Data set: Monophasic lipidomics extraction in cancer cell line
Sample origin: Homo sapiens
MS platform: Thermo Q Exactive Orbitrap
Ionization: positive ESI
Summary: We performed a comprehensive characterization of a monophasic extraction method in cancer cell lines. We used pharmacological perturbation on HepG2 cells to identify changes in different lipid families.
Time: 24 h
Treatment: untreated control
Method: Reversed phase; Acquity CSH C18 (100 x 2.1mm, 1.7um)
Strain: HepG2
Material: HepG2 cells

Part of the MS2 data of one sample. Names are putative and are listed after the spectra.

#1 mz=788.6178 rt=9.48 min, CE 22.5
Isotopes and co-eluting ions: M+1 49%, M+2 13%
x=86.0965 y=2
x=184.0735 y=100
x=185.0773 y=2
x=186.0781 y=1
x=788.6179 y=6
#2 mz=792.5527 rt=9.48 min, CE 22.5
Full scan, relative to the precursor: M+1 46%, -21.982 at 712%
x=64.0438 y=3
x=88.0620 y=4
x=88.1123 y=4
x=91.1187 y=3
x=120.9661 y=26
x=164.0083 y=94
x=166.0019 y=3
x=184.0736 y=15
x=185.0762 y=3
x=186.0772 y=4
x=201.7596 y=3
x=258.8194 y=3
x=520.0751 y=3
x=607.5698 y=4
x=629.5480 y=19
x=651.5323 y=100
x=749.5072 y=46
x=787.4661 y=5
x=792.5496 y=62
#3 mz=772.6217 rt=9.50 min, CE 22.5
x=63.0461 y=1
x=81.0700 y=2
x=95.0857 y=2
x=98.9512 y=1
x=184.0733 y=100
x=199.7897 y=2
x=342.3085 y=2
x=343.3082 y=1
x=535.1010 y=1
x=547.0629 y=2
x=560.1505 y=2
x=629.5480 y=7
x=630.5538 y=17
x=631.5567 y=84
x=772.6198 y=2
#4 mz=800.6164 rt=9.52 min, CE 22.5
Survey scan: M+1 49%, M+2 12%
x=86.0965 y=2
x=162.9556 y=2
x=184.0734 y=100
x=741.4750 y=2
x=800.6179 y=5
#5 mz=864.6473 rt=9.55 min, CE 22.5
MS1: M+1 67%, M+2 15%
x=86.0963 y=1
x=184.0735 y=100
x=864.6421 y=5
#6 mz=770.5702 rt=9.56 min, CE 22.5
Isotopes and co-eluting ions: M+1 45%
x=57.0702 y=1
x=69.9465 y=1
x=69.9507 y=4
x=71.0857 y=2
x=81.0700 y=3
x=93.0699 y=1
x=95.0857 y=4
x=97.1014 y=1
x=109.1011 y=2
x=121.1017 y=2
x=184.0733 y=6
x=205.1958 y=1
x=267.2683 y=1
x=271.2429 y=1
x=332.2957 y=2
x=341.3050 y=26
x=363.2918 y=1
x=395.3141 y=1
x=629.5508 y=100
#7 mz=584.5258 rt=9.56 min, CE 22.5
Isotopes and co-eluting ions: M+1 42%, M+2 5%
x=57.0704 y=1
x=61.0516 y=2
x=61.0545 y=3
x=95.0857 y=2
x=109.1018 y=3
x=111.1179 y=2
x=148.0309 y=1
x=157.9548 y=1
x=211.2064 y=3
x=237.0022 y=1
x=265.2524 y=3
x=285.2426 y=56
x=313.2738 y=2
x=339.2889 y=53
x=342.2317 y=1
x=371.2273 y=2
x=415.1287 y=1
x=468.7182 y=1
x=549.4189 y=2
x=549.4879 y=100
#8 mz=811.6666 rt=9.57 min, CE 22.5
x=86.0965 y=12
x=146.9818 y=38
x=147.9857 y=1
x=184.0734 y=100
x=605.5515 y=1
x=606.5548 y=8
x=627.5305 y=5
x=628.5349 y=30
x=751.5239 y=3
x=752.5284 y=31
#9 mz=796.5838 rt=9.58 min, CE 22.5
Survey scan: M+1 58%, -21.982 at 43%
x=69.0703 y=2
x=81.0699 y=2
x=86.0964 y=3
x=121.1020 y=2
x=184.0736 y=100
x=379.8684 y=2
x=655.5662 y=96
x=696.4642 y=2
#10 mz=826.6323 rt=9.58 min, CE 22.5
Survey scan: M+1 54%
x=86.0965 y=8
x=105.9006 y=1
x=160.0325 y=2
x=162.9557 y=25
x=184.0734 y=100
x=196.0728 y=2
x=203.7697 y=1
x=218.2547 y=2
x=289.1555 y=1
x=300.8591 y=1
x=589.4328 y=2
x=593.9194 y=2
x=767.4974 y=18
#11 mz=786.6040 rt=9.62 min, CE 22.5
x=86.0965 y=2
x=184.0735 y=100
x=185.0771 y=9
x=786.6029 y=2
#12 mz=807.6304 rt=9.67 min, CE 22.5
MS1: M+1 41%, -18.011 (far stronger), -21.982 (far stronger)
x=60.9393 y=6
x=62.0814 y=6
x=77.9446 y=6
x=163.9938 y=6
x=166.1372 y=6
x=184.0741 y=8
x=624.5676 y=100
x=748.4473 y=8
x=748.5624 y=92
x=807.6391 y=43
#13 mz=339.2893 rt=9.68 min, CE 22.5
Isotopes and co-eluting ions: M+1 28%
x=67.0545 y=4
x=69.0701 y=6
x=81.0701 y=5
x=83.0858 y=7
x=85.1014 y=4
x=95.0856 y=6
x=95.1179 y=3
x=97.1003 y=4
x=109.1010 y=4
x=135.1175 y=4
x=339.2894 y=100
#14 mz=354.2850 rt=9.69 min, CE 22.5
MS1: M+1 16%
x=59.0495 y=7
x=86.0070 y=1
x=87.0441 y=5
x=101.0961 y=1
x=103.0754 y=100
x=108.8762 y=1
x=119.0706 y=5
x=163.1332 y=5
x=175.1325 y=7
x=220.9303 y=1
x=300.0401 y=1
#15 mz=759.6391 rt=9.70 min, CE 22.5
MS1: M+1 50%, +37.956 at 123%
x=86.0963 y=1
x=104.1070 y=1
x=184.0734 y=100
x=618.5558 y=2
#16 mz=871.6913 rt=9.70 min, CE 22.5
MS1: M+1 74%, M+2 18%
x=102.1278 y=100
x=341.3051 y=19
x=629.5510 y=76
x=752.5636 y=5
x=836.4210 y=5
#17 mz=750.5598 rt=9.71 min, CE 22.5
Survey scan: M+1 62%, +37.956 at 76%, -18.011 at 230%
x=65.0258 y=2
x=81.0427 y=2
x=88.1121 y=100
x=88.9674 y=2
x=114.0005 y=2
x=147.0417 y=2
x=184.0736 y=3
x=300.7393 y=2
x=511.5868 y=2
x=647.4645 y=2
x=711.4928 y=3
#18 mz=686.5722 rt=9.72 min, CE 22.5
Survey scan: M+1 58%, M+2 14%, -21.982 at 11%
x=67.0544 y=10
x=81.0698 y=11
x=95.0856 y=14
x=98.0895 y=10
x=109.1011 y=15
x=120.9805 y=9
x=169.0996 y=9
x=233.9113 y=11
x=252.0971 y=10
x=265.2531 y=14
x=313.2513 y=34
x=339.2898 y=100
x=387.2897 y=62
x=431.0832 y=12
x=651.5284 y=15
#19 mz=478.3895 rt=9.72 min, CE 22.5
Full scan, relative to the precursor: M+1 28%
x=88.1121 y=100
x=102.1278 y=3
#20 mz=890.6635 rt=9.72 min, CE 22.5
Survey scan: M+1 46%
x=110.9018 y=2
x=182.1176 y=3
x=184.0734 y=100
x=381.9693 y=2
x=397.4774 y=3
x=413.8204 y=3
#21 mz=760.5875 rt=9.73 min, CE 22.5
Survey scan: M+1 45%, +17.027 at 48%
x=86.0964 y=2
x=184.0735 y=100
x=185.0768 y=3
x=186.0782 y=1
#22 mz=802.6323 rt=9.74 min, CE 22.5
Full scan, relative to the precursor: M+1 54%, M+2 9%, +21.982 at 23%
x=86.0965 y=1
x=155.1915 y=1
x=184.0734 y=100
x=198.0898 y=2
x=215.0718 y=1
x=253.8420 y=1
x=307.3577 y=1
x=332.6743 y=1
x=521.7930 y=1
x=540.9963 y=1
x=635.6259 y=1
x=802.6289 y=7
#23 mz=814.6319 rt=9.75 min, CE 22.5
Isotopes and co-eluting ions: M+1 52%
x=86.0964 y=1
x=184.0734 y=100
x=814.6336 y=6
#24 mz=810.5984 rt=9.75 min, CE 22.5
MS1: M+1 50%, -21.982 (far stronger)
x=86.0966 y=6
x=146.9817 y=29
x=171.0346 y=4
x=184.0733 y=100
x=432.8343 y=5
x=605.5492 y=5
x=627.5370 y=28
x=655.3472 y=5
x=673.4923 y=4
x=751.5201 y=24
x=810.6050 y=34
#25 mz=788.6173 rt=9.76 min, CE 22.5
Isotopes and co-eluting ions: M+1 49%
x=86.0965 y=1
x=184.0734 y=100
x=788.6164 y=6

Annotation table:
1 (788.6178): Likely formula C44H86NO8P ([M+H]+, ion C44H87NO8P+).
2 (792.5527): Ion formula C43H80NNaO8P+; adduct and structure open.
3 (772.6217): [M+H]+ of PC O-36:2, C44H86NO7P.
4 (800.6164): Likely formula C45H86NO8P ([M+H]+, ion C45H87NO8P+). Class: Glycerophospholipids.
5 (864.6473): Likely formula C50H90NO8P ([M+H]+, ion C50H91NO8P+).
6 (770.5702): Ion formula C43H81NO8P+; adduct and structure open.
7 (584.5258): Head-group and chain ions give diacylglycerol: DG 14:0_18:1, C35H66O5, [M+NH4]+. Double-bond positions are not determined.
8 (811.6666): [M+H]+ of SM 42:3;O2, C47H91N2O6P.
9 (796.5838): Ion formula C45H83NO8P+; adduct and structure open. Class: Glycerophospholipids.
10 (826.6323): Ion formula C47H89NO8P+; adduct and structure open.
11 (786.6040): Ion formula C44H85NO8P+; adduct and structure open.
12 (807.6304): [M+Na]+ of SM 40:2;O2, C45H89N2O6P.
13 (339.2893): Ion formula C21H39O3+; adduct and structure open. Possibly formed in the source. May be an in-source fragment of 18.
14 (354.2850): Likely formula C17H36O6 ([M+NH4]+, ion C17H40NO6+).
Ranked candidates for C17H36O6 [M+NH4]+: CCCCOCCOCCOCOCCOCCOCCCC (0.24); something else (0.76)
15 (759.6391): [M+H]+ of SM 38:1;O2, C43H87N2O6P.
16 (871.6913): No confident match or formula.
17 (750.5598): Unknown.
18 (686.5722): Tentative composition C43H76NO5+.
19 (478.3895): Ion formula C29H52NO4+; adduct and structure open.
20 (890.6635): Lipid: PC 44:6 (C52H92NO8P, [M+H]+). Sum composition; the individual chains are not resolved.
21 (760.5875): Likely formula C42H82NO8P ([M+H]+, ion C42H83NO8P+). Class: Glycerophospholipids.
22 (802.6323): Fragments are those of a phosphatidylcholine. Mass fits PC 37:1, C45H88NO8P, as [M+H]+. Only the total of carbons and double bonds is known.
23 (814.6319): Likely formula C46H88NO8P ([M+H]+, ion C46H89NO8P+).
24 (810.5984): Ion formula C44H86NNaO8P+; adduct and structure open.
25 (788.6173): [M+H]+ of PC 36:1, C44H86NO8P.
